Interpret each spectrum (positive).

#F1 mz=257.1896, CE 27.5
strong (>30%): 121.1013 [C9H13+ (C9H12O lost)] 199.1479 [C15H19+ (C3H6O lost)] 257.1897 [precursor]
medium (5-30%): 93.0703 [C7H9+ (C11H16O lost)] 95.0859 [C7H11+ (C11H14O lost)] 105.0701 [C8H9+ (C10H16O lost)] 107.0859 [C8H11+ (C10H14O lost)] 119.0857 [C9H11+ (C9H14O lost)] 131.0856 [C10H11+ (C8H14O lost)] 133.1009 [C10H13+ (C8H12O lost)] 135.0803 [C9H11O+ (C9H14 lost)] 143.0855 [C11H11+ (C7H14O lost)] 145.1009 [C11H13+ (C7H12O lost)] 157.1012 [C12H13+ (C6H12O lost)] 159.1165 [C12H15+ (C6H10O lost)] 171.1165 [C13H15+ (C5H10O lost)] 173.1324 [C13H17+ (C5H8O lost)] 239.1792 [C18H23+ (H2O lost)]
-> Ion formula C18H25O+; adduct and structure open. (p = 1.00).

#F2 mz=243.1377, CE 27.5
strong (>30%): 111.0443 [C6H7O2+ (C10H12 lost)] 201.0908 [C13H13O2+ (C3H6 lost)] 243.1377 [precursor]
medium (5-30%): 99.0444 [C5H7O2+ (C11H12 lost)] 105.0702 [C8H9+ (C8H10O2 lost)] 119.0857 [C9H11+ (C7H8O2 lost)] 145.1011 [C11H13+ (C5H6O2 lost)] 155.0854 [C12H11+ (C4H8O2 lost)] 173.0960 [C12H13O+ (C4H6O lost)] 182.1090 [C14H14+•] 197.1324 [C15H17+ (CH2O2 lost)]
weak (<5%): 55.0550 [C4H7+ (C12H12O2 lost)] 117.0700 [C9H9+ (C7H10O2 lost)] 130.0778 131.0855 [C10H11+ (C6H8O2 lost)] 143.0854 [C11H11+ (C5H8O2 lost)] 167.0855 [C13H11+ (C3H8O2 lost)] 225.1273 [C16H17O+ (H2O lost)]
-> Ion formula C16H19O2+; adduct and structure open. (p = 1.00).

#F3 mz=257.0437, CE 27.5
strong (>30%): 257.0440 [precursor]
medium (5-30%): 229.0492 [C13H9O4+ (CO lost)]
weak (<5%): 65.0392 109.0286 [C6H5O2+ (C8H4O3 lost)] 117.0699 121.0286 [C7H5O2+ (C7H4O3 lost)] 137.0231 145.0646 147.0440 155.0486 [C11H7O+ (C3H2O4 lost)] 173.0596 [C11H9O2+ (C3O3 lost)] 201.0543 [C12H9O3+ (C2O2 lost)] 203.0336 [C11H7O4+ (C3H2O lost)] 239.0336
-> C14H9O5+; most likely C14H8O5 as [M+H]+. No structure assigned. (p = 0.73).

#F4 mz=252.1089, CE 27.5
strong (>30%): 136.0617 [C5H6N5+ (C5H8O3 lost)]
medium (5-30%): 98.9846
weak (<5%): 179.1178 234.1487 252.1088 [precursor]
-> Level 3: C10H13N5O3 | [M+H]+ | Deoxyadenosine or isomer | n1cnc2c(ncn2C2CC(O)C(CO)O2)c1N Alternative with the same formula: cordycepin (Nc1ncnc2c1ncn2C1OC(CO)CC1O).

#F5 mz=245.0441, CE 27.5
strong (>30%): 245.0442 [precursor]
medium (5-30%): 217.0493 [C12H9O4+ (CO lost)]
weak (<5%): 68.9978 [C3HO2+ (C10H8O3 lost)] 105.0703 121.0648 133.0643 137.0233 [C7H5O3+ (C6H4O2 lost)] 147.0441 [C9H7O2+ (C4H2O3 lost)] 161.0232 [C9H5O3+ (C4H4O2 lost)] 161.0598 [C10H9O2+ (C3O3 lost)] 171.0438 [C11H7O2+ (C2H2O3 lost)] 177.0542 189.0546 [C11H9O3+ (C2O2 lost)] 199.0385 [C12H7O3+ (CH2O2 lost)] 203.0335 [C11H7O4+ (C2H2O lost)] 221.0443 227.0344 [C13H7O4+ (H2O lost)]
-> C13H9O5+; most likely C13H8O5 as [M+H]+. No structure assigned. (p = 0.94).
Ranked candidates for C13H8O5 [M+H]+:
Cc1occ2c1C(=O)c1c(O)cc(O)cc1C2=O (in silico), p=0.12
Gentisein, O=c1c2cc(O)ccc2oc2cc(O)cc(O)c12, p=0.10
1,4,5,8-tetrahydroxyfluoren-9-one, O=C1c2c(O)ccc(O)c2-c2c(O)ccc(O)c21, p=0.05
O=c1cc2oc3cc(O)c(O)cc3cc-2c(O)c1 (in silico), p=0.03
none of these, p=0.70

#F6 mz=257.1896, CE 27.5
strong (>30%): 121.1013 [C9H13+ (C9H12O lost)] 135.0803 [C9H11O+ (C9H14 lost)] 193.0494 199.1480 [C15H19+ (C3H6O lost)] 257.1897 [precursor]
medium (5-30%): 93.0703 [C7H9+ (C11H16O lost)] 95.0859 [C7H11+ (C11H14O lost)] 105.0701 [C8H9+ (C10H16O lost)] 107.0858 [C8H11+ (C10H14O lost)] 109.1014 [C8H13+ (C10H12O lost)] 119.0857 [C9H11+ (C9H14O lost)] 131.0856 [C10H11+ (C8H14O lost)] 143.0855 [C11H11+ (C7H14O lost)] 145.1011 [C11H13+ (C7H12O lost)] 157.1012 [C12H13+ (C6H12O lost)] 173.1324 [C13H17+ (C5H8O lost)] 229.0488 239.1794 [C18H23+ (H2O lost)]
-> Ion formula C18H25O+; adduct and structure open. Class: Prenol lipids. (p = 1.00).

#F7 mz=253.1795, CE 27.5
strong (>30%): 99.0444 [C5H7O2+ (C10H18O lost)]
medium (5-30%): 71.0498 [C4H7O+ (C11H18O2 lost)] 81.0705 [C6H9+ (C9H16O3 lost)] 95.0496 [C6H7O+ (C9H18O2 lost)] 95.0860 [C7H11+ (C8H14O3 lost)] 98.9845 119.0857 [C9H11+ (C6H14O3 lost)] 121.1013 [C9H13+ (C6H12O3 lost)] 159.1167 [C12H15+ (C3H10O3 lost)] 217.1587 [C15H21O+ (2 H2O lost)] 235.1694 [C15H23O2+ (H2O lost)] 253.1804 [precursor]
weak (<5%): 67.0550 91.0547 93.0704 [C7H9+ (C8H16O3 lost)] 107.0859 175.1480 [C13H19+ (C2H6O3 lost)] 177.1275 [C12H17O+ (C3H8O2 lost)]
-> Ion formula C15H25O3+; adduct and structure open. (p = 1.00).

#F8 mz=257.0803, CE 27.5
strong (>30%): 179.0336 [C9H7O4+ (C6H6 lost)] 197.0442 257.0804 [precursor]
medium (5-30%): 83.0133 [C4H3O2+ (C11H10O2 lost)] 137.0232 [C7H5O3+ (C8H8O lost)] 141.0181 [C6H5O4+ (C9H8 lost)] 151.0388 [C8H7O3+ (C7H6O lost)] 155.0336 [C7H7O4+ (C8H6 lost)]
weak (<5%): 55.0186 [C3H3O+] 95.0495 [C6H7O+ (C9H6O3 lost)] 105.0338
-> C15H13O4+; most likely C15H12O4 as [M+H]+. No structure assigned. (p = 0.97).

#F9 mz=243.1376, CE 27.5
strong (>30%): 111.0442 [C6H7O2+ (C10H12 lost)] 201.0908 [C13H13O2+ (C3H6 lost)] 243.1376 [precursor]
medium (5-30%): 99.0444 [C5H7O2+ (C11H12 lost)] 105.0701 [C8H9+ (C8H10O2 lost)] 119.0856 [C9H11+ (C7H8O2 lost)] 145.1010 [C11H13+ (C5H6O2 lost)] 155.0853 [C12H11+ (C4H8O2 lost)] 173.0959 [C12H13O+ (C4H6O lost)] 182.1088 [C14H14+•] 197.1323 [C15H17+ (CH2O2 lost)]
weak (<5%): 91.0547 [C7H7+ (C9H12O2 lost)] 117.0700 [C9H9+ (C7H10O2 lost)] 129.0698 [C10H9+ (C6H10O2 lost)] 130.0777 131.0856 [C10H11+ (C6H8O2 lost)] 167.0852 [C13H11+ (C3H8O2 lost)] 225.1270 [C16H17O+ (H2O lost)]
-> Ion formula C16H19O2+; adduct and structure open. (p = 1.00).

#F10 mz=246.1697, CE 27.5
strong (>30%): 109.1014 [C8H13+ (C4H11NO4 lost)] 127.1118 [C8H15O+ (C4H9NO3 lost)] 197.1171 [C11H17O3+ (CH7NO lost)]
medium (5-30%): 67.0550 [C5H7+ (C7H17NO4 lost)] 69.0706 [C5H9+ (C7H15NO4 lost)] 95.0494 [C6H7O+ (C6H17NO3 lost)] 95.0859 [C7H11+ (C5H13NO4 lost)] 119.0858 [C9H11+ (C3H13NO4 lost)] 123.1169 [C9H15+ (C3H9NO4 lost)] 133.1011 [C10H13+ (C2H11NO4 lost)] 137.0961 [C9H13O+ (C3H11NO3 lost)] 161.0957 [C11H13O+ (CH11NO3 lost)] 173.1176 [C9H17O3+ (C3H7NO lost)] 179.1066 [C11H15O2+ (CH9NO2 lost)] 211.1324 [C12H19O3+ (H2O + NH3 lost)]
weak (<5%): 81.0704 155.1070 [C9H15O2+ (C3H9NO2 lost)] 229.1434
-> Ion formula C12H24NO4+; adduct and structure open. (p = 1.00).

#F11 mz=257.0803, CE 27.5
strong (>30%): 179.0337 [C9H7O4+ (C6H6 lost)] 197.0443 257.0805 [precursor]
medium (5-30%): 83.0133 [C4H3O2+ (C11H10O2 lost)] 137.0232 [C7H5O3+ (C8H8O lost)] 141.0181 [C6H5O4+ (C9H8 lost)] 151.0388 [C8H7O3+ (C7H6O lost)]
weak (<5%): 55.0186 [C3H3O+] 95.0496 [C6H7O+ (C9H6O3 lost)] 155.0336 [C7H7O4+ (C8H6 lost)]
-> C15H13O4+; most likely C15H12O4 as [M+H]+. No structure assigned. (p = 0.97).

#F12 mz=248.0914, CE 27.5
strong (>30%): 184.0755 [C12H10NO+ (CH2O2 + H2O lost)] 188.0704 [C11H10NO2+ (C2H4O2 lost)] 212.0704 [C13H10NO2+ (2 H2O lost)] 248.0913 [precursor]
medium (5-30%): 156.0807 [C11H10N+ (C2H4O4 lost)] 159.0677 [C10H9NO+•] 186.0912 [C12H12NO+ (CH2O3 lost)] 230.0810 [C13H12NO3+ (H2O lost)]
weak (<5%): 129.0699 153.0182 154.0216 160.0756 [C10H10NO+ (C3H4O3 lost)] 185.0828
-> Formula C13H13NO4 ([M+H]+), rings plus double bonds: 8. No structure assigned.

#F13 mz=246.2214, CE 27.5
strong (>30%): 246.2215 [precursor]
weak (<5%): 81.0706 [C6H9+ (C11H19N lost)] 82.0656 [C5H8N+ (C12H20 lost)] 93.0704 [C7H9+ (C10H19N lost)] 95.0859 [C7H11+ (C10H17N lost)] 105.0702 [C8H9+ (C9H19N lost)] 107.0857 [C8H11+ (C9H17N lost)] 108.0809 [C7H10N+ (C10H18 lost)] 109.1016 [C8H13+ (C9H15N lost)] 119.0858 [C9H11+ (C8H17N lost)] 121.1013 [C9H13+ (C8H15N lost)] 131.0854 [C10H11+ (C7H17N lost)] 133.1010 [C10H13+ (C7H15N lost)] 145.1011 [C11H13+ (C6H15N lost)] 147.1165 [C11H15+ (C6H13N lost)] 149.1323 [C11H17+ (C6H11N lost)] 152.1432 [C10H18N+ (C7H10 lost)] 159.1170 [C12H15+ (C5H13N lost)]
-> Ion formula C17H28N+; adduct and structure open. (p = 0.99).

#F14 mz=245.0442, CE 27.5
strong (>30%): 245.0442 [precursor]
medium (5-30%): 123.0078 169.0130 [C7H5O5+ (C6H4 lost)] 171.0439 [C11H7O2+ (C2H2O3 lost)]
weak (<5%): 68.9978 [C3HO2+ (C10H8O3 lost)] 95.0131 [C5H3O2+ (C8H6O3 lost)] 115.0542 [C9H7+ (C4H2O5 lost)] 121.0288 [C7H5O2+ (C6H4O3 lost)] 141.0180 [C6H5O4+ (C7H4O lost)] 143.0490 [C10H7O+ (C3H2O4 lost)] 151.0026 189.0545 [C11H9O3+ (C2O2 lost)] 199.0388 [C12H7O3+ (CH2O2 lost)] 217.0495 [C12H9O4+ (CO lost)] 227.0337 [C13H7O4+ (H2O lost)] 228.0413
-> C13H9O5+; most likely C13H8O5 as [M+H]+. No structure assigned. (p = 0.99).

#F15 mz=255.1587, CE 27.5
strong (>30%): 67.0549 [C5H7+ (C9H16O4 lost)] 69.0706 [C5H9+ (C9H14O4 lost)] 93.0703 [C7H9+ (C7H14O4 lost)] 113.0599 [C6H9O2+ (C8H14O2 lost)] 121.1013 [C9H13+ (C5H10O4 lost)] 135.1167 [C10H15+ (C4H8O4 lost)] 169.0858 [C9H13O3+ (C5H10O lost)] 255.1590 [precursor]
medium (5-30%): 57.0342 [C3H5O+ (C11H18O3 lost)] 71.0498 [C4H7O+ (C10H16O3 lost)] 79.0549 [C6H7+ (C8H16O4 lost)] 81.0704 [C6H9+ (C8H14O4 lost)] 97.1017 [C7H13+ (C7H10O4 lost)] 107.0858 [C8H11+ (C6H12O4 lost)] 139.1114 [C9H15O+ (C5H8O3 lost)] 151.0751 [C9H11O2+ (C5H12O2 lost)] 187.0968 [C9H15O4+ (C5H8 lost)] 195.0289
-> Best ion formula, uncertain: C14H23O4+. (p = 0.68).

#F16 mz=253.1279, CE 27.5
strong (>30%): 73.0654 [C4H9O+ (C6H12O6 lost)] 98.9845
medium (5-30%): 85.0289 [C4H5O2+ (C6H16O5 lost)] 91.0758 [C4H11O2+ (C6H10O5 lost)]
weak (<5%): 69.0342 [C4H5O+ (C6H16O6 lost)] 97.0288 [C5H5O2+ (C5H16O5 lost)] 127.0393
-> C10H21O7+; most likely C10H20O7 as [M+H]+. No structure assigned. (p = 0.99).

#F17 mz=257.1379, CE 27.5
strong (>30%): 105.0702 [C8H9+ (C5H12O5 lost)] 133.0648 [C9H9O+ (C4H12O4 lost)] 137.0596 [C8H9O2+ (C5H12O3 lost)]
medium (5-30%): 57.0343 [C3H5O+] 67.0550 [C5H7+ (C8H14O5 lost)] 70.0658 81.0705 [C6H9+ (C7H12O5 lost)] 93.0703 [C7H9+ (C6H12O5 lost)] 95.0860 [C7H11+ (C6H10O5 lost)] 116.0708 123.0806 [C8H11O+ (C5H10O4 lost)] 137.0958 [C9H13O+ (C4H8O4 lost)] 161.0957 [C11H13O+ (C2H8O4 lost)] 165.0910 [C10H13O2+ (C3H8O3 lost)] 179.1068 [C11H15O2+ (C2H6O3 lost)] 183.1015 [C10H15O3+ (C3H6O2 lost)] 239.1277 [C13H19O4+ (H2O lost)] 257.1382 [precursor]
-> Ion C13H21O5+; neutral C13H20O5, RDBE 4; structure open.

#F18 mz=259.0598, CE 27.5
strong (>30%): 149.0232 [C8H5O3+ (C6H6O2 lost)] 231.0650 [C13H11O4+ (CO lost)] 259.0599 [precursor]
medium (5-30%): 121.0285 [C7H5O2+ (C7H6O3 lost)] 123.0442 [C7H7O2+ (C7H4O3 lost)] 157.0647 185.0596 [C12H9O2+ (C2H2O3 lost)] 213.0544 [C13H9O3+ (CH2O2 lost)] 241.0493 [C14H9O4+ (H2O lost)]
weak (<5%): 68.9977 150.0312 161.0596 175.0753
-> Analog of Brazilein (O=C1C=CC2=C3c4cc(O)c(O)cc4CC3(O)COC2=C1); mass difference -26.0157, -C2H2. So [M+H]+ of C14H10O5. Suggests C2H2 fewer. The link is tentative. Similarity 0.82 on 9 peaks.

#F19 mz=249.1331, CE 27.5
strong (>30%): 69.0342 [C4H5O+ (C7H16O5 lost)] 83.0497 [C5H7O+ (C6H14O5 lost)] 97.0652 [C6H9O+ (C5H12O5 lost)] 111.0443 [C6H7O2+ (C5H14O4 lost)] 119.0493 [C8H7O+ (C3H14O5 lost)] 125.0597 [C7H9O2+ (C4H12O4 lost)] 143.0701 [C7H11O3+ (C4H10O3 lost)] 167.0704 [C9H11O3+ (C2H10O3 lost)]
medium (5-30%): 57.0343 [C3H5O+ (C8H16O5 lost)] 59.0499 [C3H7O+ (C8H14O5 lost)] 67.0550 [C5H7+ (C6H14O6 lost)] 70.0174 85.0289 [C4H5O2+ (C7H16O4 lost)] 88.0762 101.0601 [C5H9O2+ (C6H12O4 lost)] 129.0548 [C6H9O3+ (C5H12O3 lost)] 159.0653 [C7H11O4+ (C4H10O2 lost)] 199.0964 [C10H15O4+ (CH6O2 lost)]
-> C11H21O6+; most likely C11H20O6 as [M+H]+. No structure assigned. (p = 0.98).

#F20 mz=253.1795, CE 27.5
strong (>30%): 57.0707 [C4H9+ (C11H16O3 lost)] 71.0862 [C5H11+ (C10H14O3 lost)] 95.0496 [C6H7O+ (C9H18O2 lost)] 98.9846
medium (5-30%): 67.0550 [C5H7+ (C10H18O3 lost)] 81.0705 [C6H9+ (C9H16O3 lost)] 95.0859 [C7H11+ (C8H14O3 lost)] 107.0858 [C8H11+ (C7H14O3 lost)] 119.0859 [C9H11+ (C6H14O3 lost)] 123.1169 [C9H15+ (C6H10O3 lost)] 133.1013 [C10H13+ (C5H12O3 lost)] 135.1168 [C10H15+ (C5H10O3 lost)] 253.1798 [precursor]
weak (<5%): 93.0702 [C7H9+ (C8H16O3 lost)] 105.0701 [C8H9+ (C7H16O3 lost)] 109.1012 [C8H13+ (C7H12O3 lost)] 113.1325 [C8H17+ (C7H8O3 lost)] 235.1702 [C15H23O2+ (H2O lost)]
-> Ion formula C15H25O3+; adduct and structure open. (p = 0.99).

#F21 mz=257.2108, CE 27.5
strong (>30%): 55.0550 [C4H7+] 69.0706 [C5H9+ (C10H20O3 lost)] 81.0705 [C6H9+ (C9H20O3 lost)] 93.0703 [C7H9+ (C8H20O3 lost)] 95.0860 [C7H11+ (C8H18O3 lost)] 107.0858 [C8H11+ (C7H18O3 lost)] 109.1014 [C8H13+ (C7H16O3 lost)] 113.0963 121.1013 [C9H13+ (C6H16O3 lost)] 123.1169 [C9H15+ (C6H14O3 lost)] 147.1166 203.1791 [C15H23+ (3 H2O lost)] 257.2112 [precursor]
medium (5-30%): 67.0550 [C5H7+ (C10H22O3 lost)] 97.0651 [C6H9O+ (C9H20O2 lost)] 97.1014 [C7H13+ (C8H16O3 lost)] 105.0701 [C8H9+ (C7H20O3 lost)] 163.1479
-> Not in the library, but it fragments like FA 18:1;O2 offset by -58.0419 = -C3H6O. Likely C15H28O3, observed as [M+H]+. The formula is firmer than the structure.

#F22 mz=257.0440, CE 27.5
strong (>30%): 257.0441 [precursor]
medium (5-30%): 229.0493 [C13H9O4+ (CO lost)]
weak (<5%): 65.0392 107.0494 109.0285 [C6H5O2+ (C8H4O3 lost)] 117.0702 121.0286 [C7H5O2+ (C7H4O3 lost)] 131.0489 145.0646 147.0440 155.0491 [C11H7O+ (C3H2O4 lost)] 173.0596 [C11H9O2+ (C3O3 lost)] 201.0543 [C12H9O3+ (C2O2 lost)] 203.0336 [C11H7O4+ (C3H2O lost)] 211.0386 [C13H7O3+ (CH2O2 lost)] 239.0342
-> C14H9O5+; most likely C14H8O5 as [M+H]+. No structure assigned. (p = 0.73).

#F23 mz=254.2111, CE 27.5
strong (>30%): 81.0705 [C6H9+ (C9H19NO2 lost)] 93.0703 [C7H9+ (C8H19NO2 lost)] 95.0857 [C7H11+ (C8H17NO2 lost)] 98.9845 119.0855 [C9H11+ (C6H17NO2 lost)] 121.1012 [C9H13+ (C6H15NO2 lost)] 139.1117 [C9H15O+ (C6H13NO lost)] 159.1164 [C12H15+ (C3H13NO2 lost)] 161.1324 [C12H17+ (C3H11NO2 lost)] 201.1635 [C15H21+ (2 H2O + NH3 lost)] 219.1737 [C15H23O+ (H2O + NH3 lost)] 237.1849 [C15H25O2+ (NH3 lost)]
medium (5-30%): 69.0704 [C5H9+ (C10H19NO2 lost)] 105.0703 [C8H9+ (C7H19NO2 lost)] 107.0857 [C8H11+ (C7H17NO2 lost)] 133.1012 [C10H13+ (C5H15NO2 lost)] 145.1013 177.1636 [C13H21+ (C2H7NO2 lost)]
-> Ion formula C15H28NO2+; adduct and structure open. (p = 1.00).

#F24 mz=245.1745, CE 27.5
strong (>30%): 81.0705 [C6H9+ (C7H16O4 lost)] 83.0497 [C5H7O+ (C8H18O3 lost)] 93.0703 [C7H9+ (C6H16O4 lost)] 95.0860 [C7H11+ (C6H14O4 lost)] 99.0809 [C6H11O+ (C7H14O3 lost)] 107.0858 [C8H11+ (C5H14O4 lost)] 119.0856 [C9H11+ (C4H14O4 lost)] 121.1015 [C9H13+ (C4H12O4 lost)] 123.0805 [C8H11O+ (C5H14O3 lost)] 149.0960 [C10H13O+ (C3H12O3 lost)] 149.1322 [C11H17+ (C2H8O4 lost)] 179.1432 [C12H19O+ (CH6O3 lost)] 191.1427 [C13H19O+ (3 H2O lost)] 209.1535 [C13H21O2+ (2 H2O lost)]
medium (5-30%): 105.0702 [C8H9+ (C5H16O4 lost)] 133.1010 [C10H13+ (C3H12O4 lost)] 135.1167 [C10H15+ (C3H10O4 lost)] 153.0905
-> Ion formula C13H25O4+; adduct and structure open. (p = 1.00).

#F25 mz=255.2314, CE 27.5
strong (>30%): 55.0550 [C4H7+] 57.0707 [C4H9+ (C12H22O2 lost)] 67.0549 [C5H7+ (C11H24O2 lost)] 69.0706 [C5H9+ (C11H22O2 lost)] 71.0862 [C5H11+ (C11H20O2 lost)] 81.0705 [C6H9+ (C10H22O2 lost)] 83.0861 [C6H11+ (C10H20O2 lost)] 93.0703 [C7H9+ (C9H22O2 lost)] 95.0859 [C7H11+ (C9H20O2 lost)] 97.0650 [C6H9O+ (C10H22O lost)] 97.1015 [C7H13+ (C9H18O2 lost)] 107.0858 [C8H11+ (C8H20O2 lost)] 121.1013 [C9H13+ (C7H18O2 lost)] 135.1168 [C10H15+ (C6H16O2 lost)] 149.1324 219.2104 [C16H27+ (2 H2O lost)] 237.2206 [C16H29O+ (H2O lost)]
medium (5-30%): 79.0548 [C6H7+ (C10H24O2 lost)]
-> Ion formula C16H31O2+; adduct and structure open. (p = 1.00).

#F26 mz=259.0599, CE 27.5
strong (>30%): 149.0232 [C8H5O3+ (C6H6O2 lost)] 160.0518 [C10H8O2+•] 161.0596 [C10H9O2+ (C4H2O3 lost)] 189.0908 231.0649 [C13H11O4+ (CO lost)] 259.0600 [precursor]
medium (5-30%): 71.0134 [C3H3O2+ (C11H8O3 lost)] 95.0495 [C6H7O+ (C8H4O4 lost)] 109.0286 [C6H5O2+ (C8H6O3 lost)] 121.0285 [C7H5O2+ (C7H6O3 lost)] 123.0440 [C7H7O2+ (C7H4O3 lost)] 157.0646 [C11H9O+ (C3H2O4 lost)] 185.0595 [C12H9O2+ (C2H2O3 lost)] 213.0544 [C13H9O3+ (CH2O2 lost)] 213.0893 215.0699 [C13H11O3+ (CO2 lost)] 217.0858 241.0495 [C14H9O4+ (H2O lost)]
-> C14H11O5+; most likely C14H10O5 as [M+H]+. No structure assigned. (p = 0.82).

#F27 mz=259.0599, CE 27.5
strong (>30%): 97.0652 244.0364 [C13H8O5+•] 259.0599 [precursor]
medium (5-30%): 97.0288 [C5H5O2+ (C9H6O3 lost)] 161.0233 [C9H5O3+ (C5H6O2 lost)] 163.0389 [C9H7O3+ (C5H4O2 lost)] 173.0232 215.0700 [C13H11O3+ (CO2 lost)]
weak (<5%): 69.0696 79.0538 [C6H7+ (C8H4O5 lost)] 135.0440 [C8H7O2+ (C6H4O3 lost)] 139.0388 [C7H7O3+ (C7H4O2 lost)] 216.0419
-> C14H11O5+; most likely C14H10O5 as [M+H]+. No structure assigned. (p = 1.00).

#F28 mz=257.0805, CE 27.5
strong (>30%): 131.0491 [C9H7O+ (C6H6O3 lost)] 153.0180 [C7H5O4+ (C8H8 lost)] 257.0805 [precursor]
medium (5-30%): 103.0545 [C8H7+ (C7H6O4 lost)] 171.0286
weak (<5%): 67.0185 [C4H3O+ (C11H10O3 lost)] 79.0548 [C6H7+ (C9H6O4 lost)] 91.0546 [C7H7+ benzyl/tropylium] 173.0597 [C11H9O2+ (C4H4O2 lost)] 199.1481
-> Pinocembrin, C15H12O4, [M+H]+, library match (level 2). SMILES O=C1CC(c2ccccc2)Oc2cc(O)cc(O)c21.

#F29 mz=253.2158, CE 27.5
strong (>30%): 55.0550 [C4H7+ (C12H22O2 lost)] 67.0550 [C5H7+ (C11H22O2 lost)] 69.0706 [C5H9+ (C11H20O2 lost)] 81.0705 [C6H9+ (C10H20O2 lost)] 83.0861 [C6H11+ (C10H18O2 lost)] 93.0703 [C7H9+ (C9H20O2 lost)] 95.0859 [C7H11+ (C9H18O2 lost)] 97.1015 [C7H13+ (C9H16O2 lost)] 98.9845 109.1015 [C8H13+ (C8H16O2 lost)] 121.1014 [C9H13+ (C7H16O2 lost)] 133.1011 [C10H13+ (C6H16O2 lost)] 217.1948 [C16H25+ (2 H2O lost)] 235.2054 [C16H27O+ (H2O lost)] 253.2161 [precursor]
medium (5-30%): 107.0858 [C8H11+ (C8H18O2 lost)] 119.0856 [C9H11+ (C7H18O2 lost)] 135.1168 [C10H15+ (C6H14O2 lost)]
-> Ion formula C16H29O2+; adduct and structure open. (p = 1.00).

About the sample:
Species named by the depositors: Hypericum longistylum
Instrument: Q Exactive
Study: Reference metabolome of Hypericum longistylum, several tissues, redundant spectra removed
